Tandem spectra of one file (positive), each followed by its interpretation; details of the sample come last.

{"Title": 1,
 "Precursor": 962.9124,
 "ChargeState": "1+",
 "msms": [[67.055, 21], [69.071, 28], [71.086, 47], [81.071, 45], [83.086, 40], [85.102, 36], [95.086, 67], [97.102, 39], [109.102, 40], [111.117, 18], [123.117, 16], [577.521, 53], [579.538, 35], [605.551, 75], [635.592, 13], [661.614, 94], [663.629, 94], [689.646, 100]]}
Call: Level 3: TG 58:1 | C61H116O6 | [M+NH4]+. RT 17.0 min.
Peak assignments: m/z 67.055 C5H7+ | m/z 69.071 C5H9+ | m/z 71.086 C5H11+ | m/z 81.071 C6H9+ | m/z 83.086 C6H11+ | m/z 85.102 C6H13+ | m/z 95.086 C7H11+ | m/z 97.102 C7H13+ | m/z 109.102 C8H13+ | m/z 111.117 C8H15+ | m/z 123.117 C9H15+ | m/z 577.521 C37H69O4+ | m/z 579.538 C37H71O4+ | m/z 605.551 C39H73O4+ | m/z 661.614 C43H81O4+ | m/z 663.629 C43H83O4+ | m/z 689.646 C45H85O4+

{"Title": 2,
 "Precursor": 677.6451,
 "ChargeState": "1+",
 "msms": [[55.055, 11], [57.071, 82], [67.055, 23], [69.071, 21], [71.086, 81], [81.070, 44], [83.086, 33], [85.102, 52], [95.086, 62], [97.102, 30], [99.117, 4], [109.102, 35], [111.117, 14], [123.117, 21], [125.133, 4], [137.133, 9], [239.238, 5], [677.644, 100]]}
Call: Ion formula probably C44H85O4+. RT 17.3 min.
Peak assignments: m/z 55.055 C4H7+ | m/z 57.071 C4H9+ | m/z 67.055 C5H7+ | m/z 69.071 C5H9+ | m/z 71.086 C5H11+ | m/z 81.070 C6H9+ | m/z 83.086 C6H11+ | m/z 85.102 C6H13+ | m/z 95.086 C7H11+ | m/z 97.102 C7H13+ | m/z 99.117 C7H15+ | m/z 109.102 C8H13+ | m/z 111.117 C8H15+ | m/z 123.117 C9H15+ | m/z 125.133 C9H17+ | m/z 137.133 C10H17+ | m/z 239.238 C16H31O+ | m/z 677.644 C44H85O4+ (precursor)

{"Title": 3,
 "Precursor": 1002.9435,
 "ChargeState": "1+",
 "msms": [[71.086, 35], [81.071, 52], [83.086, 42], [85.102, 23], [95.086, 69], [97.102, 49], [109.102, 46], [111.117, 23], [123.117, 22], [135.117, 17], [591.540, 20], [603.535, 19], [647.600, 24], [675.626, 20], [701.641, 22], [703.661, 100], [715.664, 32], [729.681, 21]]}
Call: Level 3: TG 61:2 | C64H120O6 | [M+NH4]+. RT 17.2 min.
Peak assignments: m/z 71.086 C5H11+ | m/z 81.071 C6H9+ | m/z 83.086 C6H11+ | m/z 85.102 C6H13+ | m/z 95.086 C7H11+ | m/z 97.102 C7H13+ | m/z 109.102 C8H13+ | m/z 111.117 C8H15+ | m/z 123.117 C9H15+ | m/z 135.117 C10H15+ | m/z 603.535 C39H71O4+ | m/z 647.600 C42H79O4+ | m/z 703.661 C46H87O4+ | m/z 715.664 C47H87O4+ | m/z 729.681 C48H89O4+

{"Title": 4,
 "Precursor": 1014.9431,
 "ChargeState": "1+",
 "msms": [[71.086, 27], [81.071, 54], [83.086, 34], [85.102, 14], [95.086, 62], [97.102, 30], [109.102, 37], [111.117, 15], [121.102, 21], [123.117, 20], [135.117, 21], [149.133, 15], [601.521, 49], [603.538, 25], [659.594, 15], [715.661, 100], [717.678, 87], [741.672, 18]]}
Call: [M+NH4]+ of TG 62:3, C65H120O6 (rule-based lipid annotation). RT 17.1 min.
Peak assignments: m/z 71.086 C5H11+ | m/z 81.071 C6H9+ | m/z 83.086 C6H11+ | m/z 85.102 C6H13+ | m/z 95.086 C7H11+ | m/z 97.102 C7H13+ | m/z 109.102 C8H13+ | m/z 111.117 C8H15+ | m/z 121.102 C9H13+ | m/z 123.117 C9H15+ | m/z 135.117 C10H15+ | m/z 149.133 C11H17+ | m/z 601.521 C39H69O4+ | m/z 603.538 C39H71O4+ | m/z 715.661 C47H87O4+ | m/z 717.678 C47H89O4+

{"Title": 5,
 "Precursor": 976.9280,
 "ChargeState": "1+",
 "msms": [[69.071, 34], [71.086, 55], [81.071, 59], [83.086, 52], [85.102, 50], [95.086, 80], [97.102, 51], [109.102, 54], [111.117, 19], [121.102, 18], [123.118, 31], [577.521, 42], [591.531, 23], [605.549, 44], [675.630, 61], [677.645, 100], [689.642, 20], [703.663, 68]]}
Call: [M+NH4]+ of TG 59:1, C62H118O6 (rule-based lipid annotation). RT 17.4 min.
Peak assignments: m/z 69.071 C5H9+ | m/z 71.086 C5H11+ | m/z 81.071 C6H9+ | m/z 83.086 C6H11+ | m/z 85.102 C6H13+ | m/z 95.086 C7H11+ | m/z 97.102 C7H13+ | m/z 109.102 C8H13+ | m/z 111.117 C8H15+ | m/z 121.102 C9H13+ | m/z 123.118 C9H15+ | m/z 577.521 C37H69O4+ | m/z 675.630 C44H83O4+ | m/z 677.645 C44H85O4+ | m/z 703.663 C46H87O4+

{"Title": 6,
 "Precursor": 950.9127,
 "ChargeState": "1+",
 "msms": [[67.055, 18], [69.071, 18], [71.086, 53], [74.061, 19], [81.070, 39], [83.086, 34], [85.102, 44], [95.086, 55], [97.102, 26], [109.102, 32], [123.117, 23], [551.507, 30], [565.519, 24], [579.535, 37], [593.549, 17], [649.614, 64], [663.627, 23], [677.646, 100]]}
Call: The ion is C60H120NO6+. Class: Glycerolipids. Confidence 0.98. RT 17.4 min.
Peak assignments: m/z 67.055 C5H7+ | m/z 69.071 C5H9+ | m/z 71.086 C5H11+ | m/z 81.070 C6H9+ | m/z 83.086 C6H11+ | m/z 85.102 C6H13+ | m/z 95.086 C7H11+ | m/z 97.102 C7H13+ | m/z 109.102 C8H13+ | m/z 123.117 C9H15+ | m/z 551.507 C35H67O4+ | m/z 649.614 C42H81O4+ | m/z 677.646 C44H85O4+

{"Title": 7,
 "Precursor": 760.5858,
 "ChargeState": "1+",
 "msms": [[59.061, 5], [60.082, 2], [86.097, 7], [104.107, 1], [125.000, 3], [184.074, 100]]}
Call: Lipid: PC 34:1 (C42H82NO8P, [M+H]+). RT 17.2 min.
Peak assignments: m/z 86.097 C5H12N+ | m/z 184.074 C5H15NO4P+

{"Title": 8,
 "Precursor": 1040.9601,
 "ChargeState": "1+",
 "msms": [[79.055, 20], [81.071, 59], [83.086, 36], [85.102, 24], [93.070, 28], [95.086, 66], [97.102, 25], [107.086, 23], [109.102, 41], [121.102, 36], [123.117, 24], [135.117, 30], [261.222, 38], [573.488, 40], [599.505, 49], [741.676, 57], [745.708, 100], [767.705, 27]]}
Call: The ion is C67H126NO6+. Class: Glycerolipids. Confidence 0.98. RT 17.3 min.
Peak assignments: m/z 79.055 C6H7+ | m/z 81.071 C6H9+ | m/z 83.086 C6H11+ | m/z 85.102 C6H13+ | m/z 93.070 C7H9+ | m/z 95.086 C7H11+ | m/z 97.102 C7H13+ | m/z 107.086 C8H11+ | m/z 109.102 C8H13+ | m/z 121.102 C9H13+ | m/z 123.117 C9H15+ | m/z 135.117 C10H15+ | m/z 261.222 C18H29O+ | m/z 599.505 C39H67O4+ | m/z 741.676 C49H89O4+ | m/z 745.708 C49H93O4+

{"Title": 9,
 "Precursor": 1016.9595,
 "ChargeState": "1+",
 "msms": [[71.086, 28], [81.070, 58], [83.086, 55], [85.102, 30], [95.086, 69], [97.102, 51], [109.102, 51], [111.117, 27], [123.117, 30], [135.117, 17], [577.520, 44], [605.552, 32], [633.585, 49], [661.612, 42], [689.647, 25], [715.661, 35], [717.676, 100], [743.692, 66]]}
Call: [M+NH4]+ of TG 62:2, C65H122O6 (rule-based lipid annotation). RT 17.5 min.
Peak assignments: m/z 71.086 C5H11+ | m/z 81.070 C6H9+ | m/z 83.086 C6H11+ | m/z 85.102 C6H13+ | m/z 95.086 C7H11+ | m/z 97.102 C7H13+ | m/z 109.102 C8H13+ | m/z 111.117 C8H15+ | m/z 123.117 C9H15+ | m/z 135.117 C10H15+ | m/z 577.520 C37H69O4+ | m/z 605.552 C39H73O4+ | m/z 633.585 C41H77O4+ | m/z 689.647 C45H85O4+ | m/z 715.661 C47H87O4+ | m/z 743.692 C49H91O4+

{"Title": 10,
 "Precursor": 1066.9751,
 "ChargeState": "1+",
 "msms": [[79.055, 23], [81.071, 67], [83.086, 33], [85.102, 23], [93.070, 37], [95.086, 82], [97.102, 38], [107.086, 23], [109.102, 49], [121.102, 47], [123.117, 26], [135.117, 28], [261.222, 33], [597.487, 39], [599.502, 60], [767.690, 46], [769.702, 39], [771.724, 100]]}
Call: The ion is C69H128NO6+. Class: Glycerolipids. Confidence 0.99. RT 17.3 min.
Peak assignments: m/z 79.055 C6H7+ | m/z 81.071 C6H9+ | m/z 83.086 C6H11+ | m/z 85.102 C6H13+ | m/z 93.070 C7H9+ | m/z 95.086 C7H11+ | m/z 97.102 C7H13+ | m/z 107.086 C8H11+ | m/z 109.102 C8H13+ | m/z 121.102 C9H13+ | m/z 123.117 C9H15+ | m/z 135.117 C10H15+ | m/z 261.222 C18H29O+ | m/z 771.724 C51H95O4+

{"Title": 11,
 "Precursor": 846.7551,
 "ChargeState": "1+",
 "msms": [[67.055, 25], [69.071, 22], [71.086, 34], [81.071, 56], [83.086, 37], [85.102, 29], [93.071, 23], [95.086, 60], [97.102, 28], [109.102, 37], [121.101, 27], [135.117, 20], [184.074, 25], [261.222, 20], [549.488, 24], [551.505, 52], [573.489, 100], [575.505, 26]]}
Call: Level 3: TG 50:3 | C53H96O6 | [M+NH4]+. RT 17.3 min.
Peak assignments: m/z 67.055 C5H7+ | m/z 69.071 C5H9+ | m/z 71.086 C5H11+ | m/z 81.071 C6H9+ | m/z 83.086 C6H11+ | m/z 85.102 C6H13+ | m/z 93.071 C7H9+ | m/z 95.086 C7H11+ | m/z 97.102 C7H13+ | m/z 109.102 C8H13+ | m/z 121.101 C9H13+ | m/z 135.117 C10H15+ | m/z 261.222 C18H29O+ | m/z 549.488 C35H65O4+ | m/z 551.505 C35H67O4+ | m/z 573.489 C37H65O4+ | m/z 575.505 C37H67O4+

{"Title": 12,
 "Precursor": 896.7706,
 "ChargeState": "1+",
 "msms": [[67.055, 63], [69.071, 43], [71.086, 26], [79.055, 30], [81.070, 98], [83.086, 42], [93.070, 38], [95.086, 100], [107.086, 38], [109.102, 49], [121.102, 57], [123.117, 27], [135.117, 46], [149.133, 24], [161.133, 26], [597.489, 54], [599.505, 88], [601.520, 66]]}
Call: [M+NH4]+ of TG 54:6, C57H98O6 (rule-based lipid annotation). RT 17.3 min.
Peak assignments: m/z 67.055 C5H7+ | m/z 69.071 C5H9+ | m/z 71.086 C5H11+ | m/z 79.055 C6H7+ | m/z 81.070 C6H9+ | m/z 83.086 C6H11+ | m/z 93.070 C7H9+ | m/z 95.086 C7H11+ | m/z 107.086 C8H11+ | m/z 109.102 C8H13+ | m/z 121.102 C9H13+ | m/z 123.117 C9H15+ | m/z 135.117 C10H15+ | m/z 149.133 C11H17+ | m/z 161.133 C12H17+ | m/z 597.489 C39H65O4+ | m/z 599.505 C39H67O4+ | m/z 601.520 C39H69O4+

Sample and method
Organism: Danio rerio
Acquired on: Thermo Q Exactive HF-X Orbitrap
Study design: Lipidomics of skeletal muscle from zebrafish lacking Tango2, a gene mutated in human episodic rhabdomyolysis, compared with wild-type siblings. The study asks how Tango2 deficiency alters glycerolipid composition at the basal state.
Preparation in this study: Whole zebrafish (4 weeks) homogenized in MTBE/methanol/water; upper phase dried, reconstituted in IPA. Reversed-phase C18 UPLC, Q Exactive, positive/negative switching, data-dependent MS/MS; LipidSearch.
Sample: time: 4 weeks; genotype: wild type; method: reversed phase C18, positive/negative switching, lipidomics; material: muscle
Dataset: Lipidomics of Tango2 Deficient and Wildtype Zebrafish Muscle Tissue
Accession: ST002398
